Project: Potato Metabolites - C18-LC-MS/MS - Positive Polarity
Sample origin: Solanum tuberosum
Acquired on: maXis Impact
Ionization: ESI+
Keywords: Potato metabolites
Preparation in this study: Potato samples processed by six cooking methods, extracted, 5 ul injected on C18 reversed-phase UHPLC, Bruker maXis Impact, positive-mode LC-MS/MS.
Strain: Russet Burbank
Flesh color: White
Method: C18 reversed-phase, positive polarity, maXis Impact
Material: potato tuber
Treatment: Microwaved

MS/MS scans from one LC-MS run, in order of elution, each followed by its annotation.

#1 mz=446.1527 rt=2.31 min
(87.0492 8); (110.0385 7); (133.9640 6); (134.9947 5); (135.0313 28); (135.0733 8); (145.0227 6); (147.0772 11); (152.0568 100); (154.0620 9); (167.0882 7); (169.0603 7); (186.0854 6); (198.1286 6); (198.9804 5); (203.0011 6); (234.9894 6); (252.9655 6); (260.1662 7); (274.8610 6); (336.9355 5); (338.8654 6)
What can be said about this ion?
Unassigned.

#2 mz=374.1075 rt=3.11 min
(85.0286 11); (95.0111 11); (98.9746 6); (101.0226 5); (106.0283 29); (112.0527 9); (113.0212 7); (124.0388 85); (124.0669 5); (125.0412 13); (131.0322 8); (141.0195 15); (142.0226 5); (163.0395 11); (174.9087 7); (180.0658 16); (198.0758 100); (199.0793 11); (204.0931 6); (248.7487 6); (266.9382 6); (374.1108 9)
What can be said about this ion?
Ion C15H20NO10+, likely [M+H]+ of C15H19NO10; structure open. Likely class: Organooxygen compounds.
Peak assignments: 374.1108 C15H20NO10+ (precursor) | 198.0758 C9H12NO4+ | 180.0658 C9H10NO3+ | 163.0395 C9H7O3+ | 141.0195 C6H5O4+ | 124.0388 C6H6NO2+ | 106.0283 C6H4NO+ | 101.0226 C4H5O3+ | 85.0286 C4H5O2+
Ranked candidates for C15H19NO10 [M+H]+: O=C(OCC(O)COC1OC(C(=O)O)C(O)C(O)C1O)c1cccnc1 (in silico), p=0.15 | O=C(OCC(CO)OC1OC(C(=O)O)C(O)C(O)C1O)c1cccnc1 (in silico), p=0.06 | something else, p=0.79

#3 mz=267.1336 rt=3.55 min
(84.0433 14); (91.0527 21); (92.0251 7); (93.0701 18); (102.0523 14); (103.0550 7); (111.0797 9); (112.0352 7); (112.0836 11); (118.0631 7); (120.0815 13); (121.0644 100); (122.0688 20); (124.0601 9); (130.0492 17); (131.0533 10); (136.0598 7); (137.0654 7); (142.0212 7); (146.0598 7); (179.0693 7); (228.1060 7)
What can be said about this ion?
Ion C13H19N2O4+, likely [M+H]+ of C13H18N2O4; structure open.
Peak assignments: 179.0693 C10H11O3+ (loss of C3H8N2O) | 146.0598 C9H8NO+ | 136.0598 C4H10NO4+ | 130.0492 C5H8NO3+ | 124.0601 C3H10NO4+ | 121.0644 C8H9O+ | 111.0797 C7H11O+ | 103.0550 C8H7+ | 93.0701 C7H9+ | 84.0433 C4H6NO+
Ranked candidates for C13H18N2O4 [M+H]+: gamma-glutamyltyramine, NC(CCC(=O)NCCc1ccc(O)cc1)C(=O)O, p=0.27 | NC(=O)CCC(NCCc1ccc(O)cc1)C(=O)O, p=0.22 | N5-(4-methoxybenzyl)glutamine, COc1ccc(CNC(=O)CCC(N)C(=O)O)cc1, p=0.05 | something else, p=0.46

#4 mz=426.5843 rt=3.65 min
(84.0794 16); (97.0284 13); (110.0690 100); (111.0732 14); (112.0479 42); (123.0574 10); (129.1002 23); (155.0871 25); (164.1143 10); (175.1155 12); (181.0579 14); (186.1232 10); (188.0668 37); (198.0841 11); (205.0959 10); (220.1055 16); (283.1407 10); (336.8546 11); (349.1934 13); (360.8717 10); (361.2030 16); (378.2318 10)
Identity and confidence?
No confident match or formula.

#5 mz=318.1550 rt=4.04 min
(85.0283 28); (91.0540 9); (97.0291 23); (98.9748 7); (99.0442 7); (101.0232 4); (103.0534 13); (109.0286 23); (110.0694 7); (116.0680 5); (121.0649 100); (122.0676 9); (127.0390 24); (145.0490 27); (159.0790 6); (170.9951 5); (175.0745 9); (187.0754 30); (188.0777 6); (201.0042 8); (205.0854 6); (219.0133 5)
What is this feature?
[M+NH4]+ of C14H20O7. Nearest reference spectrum Salidroside, OCC1OC(OCCc2ccc(O)cc2)C(O)C(O)C1O; the fit is partial, so an isomer is as likely. Ambiguous: 2-[4-(2-hydroxyethyl)phenoxy]-6-(hydroxymethyl)oxane-3,4,5-triol (OCCc1ccc(OC2OC(CO)C(O)C(O)C2O)cc1) fits too.
Peak assignments: 205.0854 C12H13O3+ | 187.0754 C12H11O2+ | 175.0745 C11H11O2+ | 145.0490 C6H9O4+ | 127.0390 C6H7O3+ | 121.0649 C8H9O+ | 109.0286 C6H5O2+ | 99.0442 C5H7O2+ | 97.0291 C5H5O2+ | 85.0283 C4H5O2+
